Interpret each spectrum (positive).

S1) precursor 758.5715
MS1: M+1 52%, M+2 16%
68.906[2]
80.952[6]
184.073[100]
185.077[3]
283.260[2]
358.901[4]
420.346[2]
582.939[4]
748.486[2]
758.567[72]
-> PC 34:2, C42H80NO8P, [M+H]+; phosphatidylcholine by its class-specific fragments. Elutes at 505 s. Collision energy 20.

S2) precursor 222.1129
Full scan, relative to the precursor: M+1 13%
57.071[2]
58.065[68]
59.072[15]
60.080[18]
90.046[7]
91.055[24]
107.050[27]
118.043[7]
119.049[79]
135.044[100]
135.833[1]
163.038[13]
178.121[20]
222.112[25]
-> Composition C12H16NO3+; not identified further. (p = 1.00). Elutes at 508 s. Collision energy 20.

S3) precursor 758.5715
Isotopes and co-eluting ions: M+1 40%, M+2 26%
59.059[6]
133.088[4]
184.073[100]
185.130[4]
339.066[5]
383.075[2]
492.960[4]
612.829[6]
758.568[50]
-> [M+H]+ of PC 34:2, C42H80NO8P (rule-based lipid annotation). Elutes at 510 s. Collision energy 20.

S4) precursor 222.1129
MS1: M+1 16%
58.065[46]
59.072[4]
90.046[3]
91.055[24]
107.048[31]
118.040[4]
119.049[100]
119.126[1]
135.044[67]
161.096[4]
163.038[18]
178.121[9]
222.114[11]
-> Composition C12H16NO3+; not identified further. (p = 1.00). Elutes at 512 s. Collision energy 20.

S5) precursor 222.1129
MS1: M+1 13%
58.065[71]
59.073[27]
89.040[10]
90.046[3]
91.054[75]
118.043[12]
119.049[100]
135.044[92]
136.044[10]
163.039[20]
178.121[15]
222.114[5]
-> Composition C12H16NO3+; not identified further. (p = 1.00). Elutes at 516 s. Collision energy 20.

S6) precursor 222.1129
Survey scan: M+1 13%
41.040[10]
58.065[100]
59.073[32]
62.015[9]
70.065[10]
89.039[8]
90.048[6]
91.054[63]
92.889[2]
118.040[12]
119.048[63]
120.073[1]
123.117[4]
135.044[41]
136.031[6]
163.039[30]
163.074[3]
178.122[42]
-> Composition C12H16NO3+; not identified further. (p = 1.00). Elutes at 521 s. Collision energy 20.

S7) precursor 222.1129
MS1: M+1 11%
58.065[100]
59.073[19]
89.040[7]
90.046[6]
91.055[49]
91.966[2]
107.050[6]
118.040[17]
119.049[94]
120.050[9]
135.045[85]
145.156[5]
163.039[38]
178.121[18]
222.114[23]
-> Composition C12H16NO3+; not identified further. (p = 1.00). Elutes at 525 s. Collision energy 20.

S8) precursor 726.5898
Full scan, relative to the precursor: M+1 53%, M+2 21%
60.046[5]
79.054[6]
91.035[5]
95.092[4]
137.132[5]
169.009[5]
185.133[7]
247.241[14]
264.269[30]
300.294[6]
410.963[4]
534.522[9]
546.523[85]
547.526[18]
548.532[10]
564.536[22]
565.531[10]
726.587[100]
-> HexCer 18:1;O2/18:1, C42H79NO8, [M+H]+; hexosylceramide by its class-specific fragments. Elutes at 526 s. Collision energy 20.

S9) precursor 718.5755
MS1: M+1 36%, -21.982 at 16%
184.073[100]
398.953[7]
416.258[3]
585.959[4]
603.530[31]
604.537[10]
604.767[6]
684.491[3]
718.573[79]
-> [M+H]+ of PC O-32:1, C40H80NO7P (rule-based lipid annotation). Elutes at 527 s. Collision energy 20.

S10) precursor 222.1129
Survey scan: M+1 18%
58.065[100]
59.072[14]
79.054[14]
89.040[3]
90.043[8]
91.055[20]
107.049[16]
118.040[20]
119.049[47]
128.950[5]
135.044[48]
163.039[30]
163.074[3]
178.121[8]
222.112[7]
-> Composition C12H16NO3+; not identified further. (p = 1.00). Elutes at 530 s. Collision energy 20.

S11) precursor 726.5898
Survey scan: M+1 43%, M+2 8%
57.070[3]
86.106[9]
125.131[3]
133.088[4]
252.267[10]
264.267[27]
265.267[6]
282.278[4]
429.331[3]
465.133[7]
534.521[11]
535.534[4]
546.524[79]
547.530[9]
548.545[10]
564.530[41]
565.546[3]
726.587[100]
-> [M+H]+ of HexCer 18:1;O2/18:1, C42H79NO8 (rule-based lipid annotation). Double-bond positions are not determined. Elutes at 534 s. Collision energy 20.

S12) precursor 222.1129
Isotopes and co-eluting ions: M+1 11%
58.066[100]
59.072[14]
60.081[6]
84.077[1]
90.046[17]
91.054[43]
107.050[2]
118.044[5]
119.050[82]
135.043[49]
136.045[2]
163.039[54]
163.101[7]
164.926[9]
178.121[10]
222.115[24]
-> Composition C12H16NO3+; not identified further. (p = 1.00). Elutes at 534 s. Collision energy 20.

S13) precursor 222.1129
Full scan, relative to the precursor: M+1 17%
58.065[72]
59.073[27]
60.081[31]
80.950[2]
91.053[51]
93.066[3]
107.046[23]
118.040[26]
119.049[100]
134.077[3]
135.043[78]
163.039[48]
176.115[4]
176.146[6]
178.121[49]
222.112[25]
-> Composition C12H16NO3+; not identified further. (p = 1.00). Elutes at 537 s. Collision energy 20.

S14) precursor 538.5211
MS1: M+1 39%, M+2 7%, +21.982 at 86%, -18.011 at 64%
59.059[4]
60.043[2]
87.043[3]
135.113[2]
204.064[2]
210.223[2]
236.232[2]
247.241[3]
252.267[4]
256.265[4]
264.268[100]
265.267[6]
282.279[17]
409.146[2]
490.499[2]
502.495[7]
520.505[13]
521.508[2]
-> [M+H]+ of Cer 18:1;O2/16:0, C34H67NO3 (rule-based lipid annotation). Elutes at 540 s. Collision energy 20.

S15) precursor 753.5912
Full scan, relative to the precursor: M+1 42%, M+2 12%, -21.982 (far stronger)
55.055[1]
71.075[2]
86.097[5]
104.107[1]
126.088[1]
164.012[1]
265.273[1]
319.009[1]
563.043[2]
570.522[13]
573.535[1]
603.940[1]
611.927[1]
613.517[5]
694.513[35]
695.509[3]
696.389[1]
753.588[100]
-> C41H83N2NaO6P+; most likely C41H83N2O6P as [M+Na]+. No structure assigned. Likely class: Sphingolipids. (p = 0.93). Elutes at 541 s. Collision energy 20.

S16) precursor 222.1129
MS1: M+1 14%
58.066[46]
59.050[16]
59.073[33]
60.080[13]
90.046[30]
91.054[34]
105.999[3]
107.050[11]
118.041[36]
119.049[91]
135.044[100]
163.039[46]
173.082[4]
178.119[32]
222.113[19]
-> Composition C12H16NO3+; not identified further. (p = 1.00). Elutes at 541 s. Collision energy 20.

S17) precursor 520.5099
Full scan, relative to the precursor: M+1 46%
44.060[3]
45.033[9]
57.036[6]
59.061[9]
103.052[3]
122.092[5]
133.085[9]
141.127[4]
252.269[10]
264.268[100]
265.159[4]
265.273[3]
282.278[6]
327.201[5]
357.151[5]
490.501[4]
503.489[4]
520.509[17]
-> Composition C34H66NO2+; not identified further. Likely class: Sphingolipids. (p = 0.99). Elutes at 542 s. Collision energy 20.

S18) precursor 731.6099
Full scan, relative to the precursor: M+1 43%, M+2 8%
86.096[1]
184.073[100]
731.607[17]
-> Composition C41H84N2O6P+; not identified further. Likely class: Sphingolipids. (p = 0.99). Elutes at 542 s. Collision energy 20.

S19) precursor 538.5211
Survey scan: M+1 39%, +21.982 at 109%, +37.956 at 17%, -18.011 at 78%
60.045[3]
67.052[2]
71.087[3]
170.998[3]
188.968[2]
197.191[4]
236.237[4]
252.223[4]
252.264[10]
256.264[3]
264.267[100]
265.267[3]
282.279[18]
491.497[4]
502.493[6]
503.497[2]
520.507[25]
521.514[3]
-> Fragments are those of a ceramide. Mass fits Cer 18:1;O2/16:0, C34H67NO3, as [M+H]+. Elutes at 544 s. Collision energy 20.

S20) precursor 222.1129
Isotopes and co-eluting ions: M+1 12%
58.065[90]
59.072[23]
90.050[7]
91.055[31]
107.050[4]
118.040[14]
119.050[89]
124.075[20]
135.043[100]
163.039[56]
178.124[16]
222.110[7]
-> Composition C12H16NO3+; not identified further. (p = 1.00). Elutes at 545 s. Collision energy 20.

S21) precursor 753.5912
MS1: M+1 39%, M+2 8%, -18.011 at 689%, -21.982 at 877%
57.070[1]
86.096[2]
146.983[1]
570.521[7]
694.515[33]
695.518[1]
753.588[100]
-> [M+Na]+ of SM 36:1;O2, C41H83N2O6P. (p = 0.96). Elutes at 547 s. Collision energy 20.

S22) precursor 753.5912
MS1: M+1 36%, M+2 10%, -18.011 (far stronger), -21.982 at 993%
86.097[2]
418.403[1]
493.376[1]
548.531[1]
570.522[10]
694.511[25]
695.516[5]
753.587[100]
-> C41H83N2NaO6P+; most likely C41H83N2O6P as [M+Na]+. No structure assigned. Likely class: Sphingolipids. (p = 0.94). Elutes at 551 s. Collision energy 20.

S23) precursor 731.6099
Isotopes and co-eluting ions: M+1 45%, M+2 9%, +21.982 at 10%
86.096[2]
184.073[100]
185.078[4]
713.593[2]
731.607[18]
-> Composition C41H84N2O6P+; not identified further. Likely class: Sphingolipids. (p = 1.00). Elutes at 553 s. Collision energy 20.

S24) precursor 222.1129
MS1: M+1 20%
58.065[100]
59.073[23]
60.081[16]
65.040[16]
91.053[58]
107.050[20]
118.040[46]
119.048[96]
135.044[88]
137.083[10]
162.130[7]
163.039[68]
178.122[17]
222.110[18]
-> Composition C12H16NO3+; not identified further. (p = 1.00). Elutes at 558 s. Collision energy 20.

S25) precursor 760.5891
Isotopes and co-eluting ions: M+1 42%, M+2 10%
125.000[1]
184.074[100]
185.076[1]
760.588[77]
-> C42H83NO8P+; most likely C42H82NO8P as [M+H]+. No structure assigned. (p = 0.96). Elutes at 561 s. Collision energy 20.

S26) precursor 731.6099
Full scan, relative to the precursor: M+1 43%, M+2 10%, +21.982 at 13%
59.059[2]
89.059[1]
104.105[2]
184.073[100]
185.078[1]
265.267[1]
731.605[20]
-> Level 3: SM 36:1;O2 | C41H83N2O6P | [M+H]+. Sum composition; the individual chains are not resolved. Elutes at 562 s. Collision energy 20.

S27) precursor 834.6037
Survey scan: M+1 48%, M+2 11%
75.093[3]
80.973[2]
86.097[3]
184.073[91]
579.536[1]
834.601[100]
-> [M+H]+ of PC 40:6, C48H84NO8P (rule-based lipid annotation). Elutes at 563 s. Collision energy 20.

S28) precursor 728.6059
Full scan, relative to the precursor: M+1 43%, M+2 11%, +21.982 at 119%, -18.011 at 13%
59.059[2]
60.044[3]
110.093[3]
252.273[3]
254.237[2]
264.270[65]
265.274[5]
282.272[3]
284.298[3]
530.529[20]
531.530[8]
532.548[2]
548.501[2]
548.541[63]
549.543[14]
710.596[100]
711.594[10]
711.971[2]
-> [M+H]+ of HexCer 18:1;O2/18:0, C42H81NO8 (rule-based lipid annotation). Elutes at 565 s. Collision energy 20.

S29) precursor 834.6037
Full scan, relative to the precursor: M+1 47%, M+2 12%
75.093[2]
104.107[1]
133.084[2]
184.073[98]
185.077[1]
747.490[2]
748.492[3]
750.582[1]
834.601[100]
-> Level 3: PC 40:6 | C48H84NO8P | [M+H]+. Elutes at 566 s. Collision energy 20.

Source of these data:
Study organism: Mesocricetus auratus
Instrument: Agilent 6545 QTOF
Sample: material: Brain; chromatography: Reversed phase; Agilent InfinityLab Poroshell 120 EC-C18 (100 x 3mm,2.7um)
Dataset: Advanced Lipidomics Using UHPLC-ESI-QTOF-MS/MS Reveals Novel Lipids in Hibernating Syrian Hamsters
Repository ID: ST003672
